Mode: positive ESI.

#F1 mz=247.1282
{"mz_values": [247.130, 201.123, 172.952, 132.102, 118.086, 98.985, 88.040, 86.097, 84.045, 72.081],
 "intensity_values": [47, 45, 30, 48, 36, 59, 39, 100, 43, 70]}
Fragments: 201.123 C9H17N2O3+, 132.102 C6H14NO2+, 88.040 C3H6NO2+, 86.097 C5H12N+, 84.045 C4H6NO+, 72.081 C4H10N+. Ion formula C10H19N2O5+; adduct and structure open. RT = 0.8 min.
Structure candidates for C10H18N2O5 [M+H]+, most likely first: 15% gamma-glutamylvaline, CC(C)C(NC(=O)CCC(N)C(=O)O)C(=O)O; 9% aspartylleucine, CC(C)CC(NC(=O)C(N)CC(=O)O)C(=O)O; 7% Asp-Ile, CCC(C)C(NC(=O)C(N)CC(=O)O)C(=O)O; 69% not listed

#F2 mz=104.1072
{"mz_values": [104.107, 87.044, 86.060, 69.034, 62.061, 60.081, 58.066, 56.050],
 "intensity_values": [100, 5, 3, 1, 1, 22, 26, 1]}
Fragments: 62.061 C2H8NO+, 60.081 C3H10N+, 58.066 C3H8N+, 56.050 C3H6N+. Best structure, with high confidence: Choline, C[N+](C)(C)CCO (C5H14NO, [M]+). RT = 0.8 min.
Structure candidates for C5H14NO [M]+, most likely first: 93% Choline, C[N+](C)(C)CCO; 7% not listed

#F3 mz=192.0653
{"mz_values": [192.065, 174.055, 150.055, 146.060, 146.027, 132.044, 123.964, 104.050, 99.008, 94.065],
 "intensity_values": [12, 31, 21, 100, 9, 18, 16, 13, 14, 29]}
Ion C10H10NO3+, likely [M+H]+ of C10H9NO3; structure open. RT = 0.8 min

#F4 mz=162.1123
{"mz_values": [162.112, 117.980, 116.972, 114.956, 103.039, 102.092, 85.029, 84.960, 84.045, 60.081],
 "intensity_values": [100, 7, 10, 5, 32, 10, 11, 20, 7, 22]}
Fragments: 103.039 C4H7O3+, 85.029 C4H5O2+, 60.081 C3H10N+. Ion formula C7H16NO3+; adduct and structure open. RT = 0.8 min

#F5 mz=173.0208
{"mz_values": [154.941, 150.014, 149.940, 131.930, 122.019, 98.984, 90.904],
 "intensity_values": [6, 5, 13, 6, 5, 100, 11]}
Ion C3H10O6P+, likely [M+H]+ of C3H9O6P; structure open. RT = 0.8 min.
Structure candidates for C3H9O6P [M+H]+, most likely first: 35% Glycerol 3-phosphate, O=P(O)(O)OCC(O)CO; 17% Glycerol 2-phosphate, O=P(O)(O)OC(CO)CO; 4% 1,2-dihydroxypropyl dihydrogen phosphate, CC(O)C(O)OP(=O)(O)O; 4% 1,1-dihydroxypropan-2-yl dihydrogen phosphate, CC(OP(=O)(O)O)C(O)O; 40% not listed

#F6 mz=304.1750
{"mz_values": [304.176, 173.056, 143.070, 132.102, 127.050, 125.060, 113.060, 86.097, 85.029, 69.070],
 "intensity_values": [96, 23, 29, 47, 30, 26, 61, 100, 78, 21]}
Assigned ions: 113.060 C6H9O2+, 86.097 C5H12N+, 85.029 C4H5O2+. Lipid: CAR 7:1;O2 (C14H25NO6, [M+H]+). RT = 0.8 min

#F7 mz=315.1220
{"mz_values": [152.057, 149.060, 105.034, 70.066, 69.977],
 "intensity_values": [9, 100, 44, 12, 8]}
Unknown. RT = 1.1 min

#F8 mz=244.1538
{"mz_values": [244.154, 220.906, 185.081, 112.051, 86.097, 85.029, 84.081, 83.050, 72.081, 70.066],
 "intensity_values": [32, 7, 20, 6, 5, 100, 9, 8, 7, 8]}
Assigned ions: 185.081 C9H13O4+, 85.029 C4H5O2+, 84.081 C5H10N+, 83.050 C5H7O+, 72.081 C4H10N+, 70.066 C4H8N+. Level 3: CAR 5:1 | C12H21NO4 | [M+H]+. The chain is known only by its carbons and double bonds. RT = 1.1 min

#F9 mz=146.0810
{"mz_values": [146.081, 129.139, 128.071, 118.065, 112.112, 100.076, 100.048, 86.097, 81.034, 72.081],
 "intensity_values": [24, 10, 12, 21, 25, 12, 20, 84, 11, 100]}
Fragment formulas: 128.071 C6H10NO2+, 72.081 C4H10N+. Ion formula probably C6H12NO3+. RT = 1.1 min

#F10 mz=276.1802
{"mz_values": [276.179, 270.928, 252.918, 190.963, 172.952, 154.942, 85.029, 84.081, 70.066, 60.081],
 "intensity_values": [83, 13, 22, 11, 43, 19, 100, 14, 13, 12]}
Peaks explained: 85.029 C4H5O2+, 84.081 C5H10N+, 70.066 C4H8N+, 60.081 C3H10N+. [M+H]+ of CAR 6:0;O, C13H25NO5 (rule-based lipid annotation). Only the carbons, unsaturation and extra oxygens of the chain are known. RT = 1.2 min

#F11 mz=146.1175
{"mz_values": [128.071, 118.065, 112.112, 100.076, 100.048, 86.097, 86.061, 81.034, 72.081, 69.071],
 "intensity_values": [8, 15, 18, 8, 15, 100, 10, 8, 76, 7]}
Assigned ions: 100.076 C5H10NO+, 86.097 C5H12N+, 86.061 C4H8NO+, 72.081 C4H10N+. Ion formula C7H16NO2+; adduct and structure open. RT = 1.2 min

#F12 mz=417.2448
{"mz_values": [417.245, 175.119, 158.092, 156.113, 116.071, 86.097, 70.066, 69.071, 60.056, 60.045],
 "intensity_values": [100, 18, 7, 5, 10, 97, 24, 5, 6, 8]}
Main product ions: 86.097 C5H12N+, 70.066 C4H8N+. Ion C17H33N6O6+, likely [M+H]+ of C17H32N6O6; structure open. RT = 1.2 min

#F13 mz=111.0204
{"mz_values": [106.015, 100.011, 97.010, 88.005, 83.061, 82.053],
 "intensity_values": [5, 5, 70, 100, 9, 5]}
Unknown. RT = 1.2 min

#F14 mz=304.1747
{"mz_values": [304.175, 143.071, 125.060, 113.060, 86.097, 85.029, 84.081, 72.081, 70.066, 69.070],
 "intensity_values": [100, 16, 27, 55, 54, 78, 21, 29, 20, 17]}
Main product ions: 113.060 C6H9O2+, 85.029 C4H5O2+. acylcarnitine; CAR 7:1;O2; C14H25NO6; [M+H]+. RT = 1.3 min

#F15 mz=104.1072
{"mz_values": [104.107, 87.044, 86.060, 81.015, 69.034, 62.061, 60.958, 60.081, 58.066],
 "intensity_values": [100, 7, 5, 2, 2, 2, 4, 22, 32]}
Fragment formulas: 62.061 C2H8NO+, 60.081 C3H10N+, 58.066 C3H8N+. Ion formula C5H14NO+; adduct and structure open. RT = 1.3 min

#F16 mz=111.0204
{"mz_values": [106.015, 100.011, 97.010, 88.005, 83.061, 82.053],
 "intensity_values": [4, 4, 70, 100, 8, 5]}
No annotation. RT = 1.4 min

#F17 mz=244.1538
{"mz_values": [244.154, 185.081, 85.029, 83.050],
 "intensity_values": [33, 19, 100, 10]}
Neutral losses: C3H9N (trimethylamine) to 185.081. Diagnostic: 85.029 acylcarnitine marker. Lipid CAR 5:1 (C12H22NO4, [M]+), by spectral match. RT = 1.7 min

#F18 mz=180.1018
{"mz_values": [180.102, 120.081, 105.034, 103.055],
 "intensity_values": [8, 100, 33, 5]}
Fragments: 120.081 C8H10N+, 105.034 C7H5O+, 103.055 C8H7+. Ion C10H14NO2+, likely [M+H]+ of C10H13NO2; structure open. RT = 1.7 min.
Structure candidates for C10H13NO2 [M+H]+, most likely first: 27% Methyl l-phenylalaninate, COC(=O)C(N)Cc1ccccc1; 73% not listed

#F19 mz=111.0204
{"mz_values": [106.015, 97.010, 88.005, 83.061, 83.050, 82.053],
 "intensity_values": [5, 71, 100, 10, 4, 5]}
No confident match or formula. RT = 1.8 min

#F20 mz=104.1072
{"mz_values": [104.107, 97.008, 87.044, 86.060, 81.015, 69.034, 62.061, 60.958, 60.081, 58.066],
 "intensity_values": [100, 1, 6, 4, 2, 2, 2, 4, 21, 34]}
Assigned ions: 62.061 C2H8NO+, 60.081 C3H10N+, 58.066 C3H8N+. Ion formula C5H14NO+; adduct and structure open. RT = 1.9 min

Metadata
Organism or sample type: Golden Syrian hamster
Instrument: Q Exactive Plus
Treatment: no antibiotics
Material: liver
Method: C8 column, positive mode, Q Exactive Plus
Health: infected with Leishmania donovani
Project: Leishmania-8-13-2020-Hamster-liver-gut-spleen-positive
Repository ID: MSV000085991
